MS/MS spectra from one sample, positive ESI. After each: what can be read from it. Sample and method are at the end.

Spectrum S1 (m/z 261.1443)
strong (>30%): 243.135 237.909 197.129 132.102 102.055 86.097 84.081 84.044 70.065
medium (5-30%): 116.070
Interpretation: Peaks explained: 197.129 C10H17N2O2+, 86.097 C5H12N+. Ion C11H21N2O5+, likely [M+H]+ of C11H20N2O5; structure open. Likely class: Carboxylic acids and derivatives. RT = 0.7 min.
Candidates for C11H20N2O5 [M+H]+, with the chance of each: Glu-Leu, CC(C)CC(NC(=O)C(N)CCC(=O)O)C(=O)O: 0.18; glutamylisoleucine, CCC(C)C(NC(=O)C(N)CCC(=O)O)C(=O)O: 0.10; something else: 0.72

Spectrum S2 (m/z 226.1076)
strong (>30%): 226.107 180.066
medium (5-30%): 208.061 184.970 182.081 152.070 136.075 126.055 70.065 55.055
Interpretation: The ion is C11H16NO4+. RT = 0.8 min

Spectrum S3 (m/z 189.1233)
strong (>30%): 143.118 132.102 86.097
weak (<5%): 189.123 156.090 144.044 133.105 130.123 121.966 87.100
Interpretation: Fragment formulas: 132.102 C6H14NO2+, 86.097 C5H12N+. Ion C8H17N2O3+, likely [M+H]+ of C8H16N2O3; structure open. Likely class: Carboxylic acids and derivatives. RT = 0.6 min.
Candidates for C8H16N2O3 [M+H]+, with the chance of each: Gly-Ile, CCC(C)C(NC(=O)CN)C(=O)O: 0.16; Gly-Leu, CC(C)CC(NC(=O)CN)C(=O)O: 0.12; something else: 0.72

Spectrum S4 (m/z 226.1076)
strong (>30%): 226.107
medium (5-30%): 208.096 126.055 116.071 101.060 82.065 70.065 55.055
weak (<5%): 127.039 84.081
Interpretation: Ion C11H16NO4+, likely [M+H]+ of C11H15NO4; structure open. RT = 0.6 min

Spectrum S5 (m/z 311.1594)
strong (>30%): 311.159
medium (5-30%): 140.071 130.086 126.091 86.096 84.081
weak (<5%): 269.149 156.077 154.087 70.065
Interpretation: Peaks explained: 140.071 C7H10NO2+, 130.086 C6H12NO2+, 126.091 C7H12NO+, 84.081 C5H10N+. Ion C15H23N2O5+, likely [M+H]+ of C15H22N2O5; structure open. Likely class: Carboxylic acids and derivatives. RT = 0.8 min.
Candidates for C15H22N2O5 [M+H]+, with the chance of each: COc1cn(CCCCC(NC(C)=O)C(=O)O)c(C)cc1=O (in silico): 0.07; CCc1c(O)c(=O)ccn1CCCCC(NC(C)=O)C(=O)O (in silico): 0.03; something else: 0.90

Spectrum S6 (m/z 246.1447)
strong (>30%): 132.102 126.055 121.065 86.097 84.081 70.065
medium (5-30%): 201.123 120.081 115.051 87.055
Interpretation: Ion C10H20N3O4+, likely [M+H]+ of C10H19N3O4; structure open. Likely class: Carboxylic acids and derivatives. RT = 0.7 min.
Candidates for C10H19N3O4 [M+H]+, with the chance of each: Gly-Gly-Ile, CCC(C)C(NC(=O)CNC(=O)CN)C(=O)O: 0.26; something else: 0.74

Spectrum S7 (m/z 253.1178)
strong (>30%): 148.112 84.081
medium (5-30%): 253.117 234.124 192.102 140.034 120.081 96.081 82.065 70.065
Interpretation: The ion is C12H17N2O4+. RT = 0.7 min

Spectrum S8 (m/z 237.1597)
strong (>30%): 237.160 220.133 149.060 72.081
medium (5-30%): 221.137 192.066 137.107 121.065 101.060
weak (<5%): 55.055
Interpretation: Ion C13H21N2O2+, likely [M+H]+ of C13H20N2O2; structure open. RT = 0.8 min.
Candidates for C13H20N2O2 [M+H]+, with the chance of each: N-(4-aminobutyl)-3-(4-hydroxyphenyl)propanimidic acid, NCCCCNC(=O)CCc1ccc(O)cc1: 0.25; NCCCCNC(=O)CCc1cccc(O)c1 (in silico): 0.10; N-(4-aminobutyl)-3-(2-hydroxyphenyl)propanamide, NCCCCNC(=O)CCc1ccccc1O: 0.08; something else: 0.57

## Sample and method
Organism or sample type: Mus musculus
Acquired on: Q Exactive
Preparation in this study: Mouse feces extracts analysed by C18 reversed-phase UHPLC on a Thermo Q Exactive, positive polarity LC-MS/MS.
This injection: medium: normal chow diet; material: feces; genotype: wild type
Dataset: SEED - Fpr1
Repository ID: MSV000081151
